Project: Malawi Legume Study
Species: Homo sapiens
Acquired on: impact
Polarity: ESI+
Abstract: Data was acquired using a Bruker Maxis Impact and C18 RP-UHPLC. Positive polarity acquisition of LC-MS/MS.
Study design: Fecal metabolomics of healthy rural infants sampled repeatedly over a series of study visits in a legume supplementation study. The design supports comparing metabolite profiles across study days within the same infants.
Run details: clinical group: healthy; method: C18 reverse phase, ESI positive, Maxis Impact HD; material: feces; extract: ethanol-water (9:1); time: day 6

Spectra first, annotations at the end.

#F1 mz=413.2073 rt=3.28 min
peak_list = {145.0285: (16, "C9H5O2+"), 147.0474: 9, 167.0695: (6, "C9H11O3+"), 177.0545: (100, "C10H9O3+"), 178.0589: 9, 218.0720: 7, 220.1356: 8, 237.1573: 33, 279.0687: 8, 325.1054: 22, 328.8857: 8, 391.1133: 6, 411.1438: 6, 413.2103: (44, "C23H29N2O5+ (precursor)")}
#F2 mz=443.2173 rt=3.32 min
peak_list = {86.0989: 3, 117.0345: (2, "C8H5O+"), 137.0578: 5, 145.0277: (31, "C9H5O2+"), 146.0330: 4, 149.0586: 2, 177.0542: (100, "C10H9O3+"), 178.0574: 10, 179.0550: 2, 250.1442: (10, "C14H20NO3+"), 267.1695: (38, "C14H23N2O3+"), 268.1702: 8, 293.1513: (7, "C15H21N2O4+"), 443.2204: (44, "C24H31N2O6+ (precursor)")}
#F3 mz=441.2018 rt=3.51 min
peak_list = {117.0390: 3, 145.0291: (24, "C9H5O2+"), 149.0608: (2, "C9H9O2+"), 177.0551: (100, "C10H9O3+"), 177.1635: 2, 178.0585: 17, 248.1281: (3, "C14H18NO3+"), 257.1917: 2, 265.1527: 45, 266.1579: 12, 291.1344: (9, "C15H19N2O4+"), 292.1338: (3, "C19H18NO2+"), 424.2522: 3, 441.2012: (47, "C24H29N2O6+ (precursor)")}
#F4 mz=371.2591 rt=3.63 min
peak_list = {131.0864: (21, "C10H11+"), 143.0892: 14, 145.1024: 10, 154.1105: 9, 157.1011: (10, "C12H13+"), 185.1725: 12, 243.1358: 12, 247.0992: 9, 290.1625: 9, 353.2488: (100, "C24H33O2+ loss of H2O"), 354.1721: 9, 354.2519: 13, 369.3659: 10, 371.2594: (36, "C24H35O3+ (precursor)")}
#F5 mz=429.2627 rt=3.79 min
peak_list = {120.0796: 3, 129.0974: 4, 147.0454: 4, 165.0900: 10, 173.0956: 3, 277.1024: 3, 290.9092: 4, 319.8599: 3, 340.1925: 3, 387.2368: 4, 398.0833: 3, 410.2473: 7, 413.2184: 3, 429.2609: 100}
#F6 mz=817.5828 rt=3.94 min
peak_list = {207.1373: 3, 213.1640: (5, "C16H21+"), 245.1537: 3, 337.2524: (6, "C24H33O+"), 355.2635: (100, "C24H35O2+"), 356.2664: 28, 357.2699: 4, 373.2740: (59, "C24H37O3+"), 374.2766: 15, 391.2844: (14, "C24H39O4+"), 392.2890: 4, 799.5717: (4, "C48H79O9+ loss of H2O"), 800.5794: 3, 817.5834: (8, "C48H81O10+ (precursor)")}
#F7 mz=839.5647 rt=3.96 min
peak_list = {355.2628: (22, "C24H35O2+"), 356.2674: 6, 373.2751: (8, "C24H37O3+"), 431.2776: 100, 432.2806: 23, 433.2823: 4, 447.2388: (5, "C25H35O7+"), 449.2872: (19, "C24H42NaO6+"), 450.2916: 6, 465.2512: 8, 632.4138: 23, 632.9166: 20, 633.4229: 9, 839.5665: (16, "C48H80NaO10+ (precursor)")}
#F8 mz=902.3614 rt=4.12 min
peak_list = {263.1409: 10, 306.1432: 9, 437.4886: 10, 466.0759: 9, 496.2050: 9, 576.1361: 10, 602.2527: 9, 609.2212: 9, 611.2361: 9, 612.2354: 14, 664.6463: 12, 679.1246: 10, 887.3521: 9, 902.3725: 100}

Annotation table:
F1 (413.2073): Likely formula C23H28N2O5 ([M+H]+, ion C23H29N2O5+).
Structure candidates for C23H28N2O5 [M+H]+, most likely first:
- COc1cc(C=CC(=O)NCCCCNC(=O)CCc2ccc(O)cc2)ccc1O (in silico): 0.16
- something else: 0.84
F2 (443.2173): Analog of Diferuloyl putrescine (COc1cc(C=CC(=O)NCCCCNC(=O)C=Cc2ccc(O)c(OC)c2)ccc1O); mass difference +2.0157, +H2. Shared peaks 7, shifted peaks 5. That gives C24H30N2O6 ([M+H]+). Suggests two more hydrogens (a reduced form). The link is tentative.
F3 (441.2018): C24H28N2O6, [M+H]+: Diferuloyl putrescine or an isomer (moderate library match). COc1cc(C=CC(=O)NCCCCNC(=O)C=Cc2ccc(O)c(OC)c2)ccc1O. (Benzenoids > Phenols)
F4 (371.2591): Ion formula C24H35O3+; adduct and structure open.
F5 (429.2627): No annotation.
F6 (817.5828): Ion formula C48H81O10+; adduct and structure open. Likely class: Steroids and steroid derivatives.
Structure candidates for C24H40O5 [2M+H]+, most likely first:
- cholic acid, CC(CCC(=O)O)C1CCC2C3C(O)CC4CC(O)CCC4(C)C3CC(O)C12C: 0.30
- something else: 0.70
F7 (839.5647): Ion formula C48H80NaO10+; adduct and structure open. Likely class: Steroids and steroid derivatives.
F8 (902.3614): Not annotated.
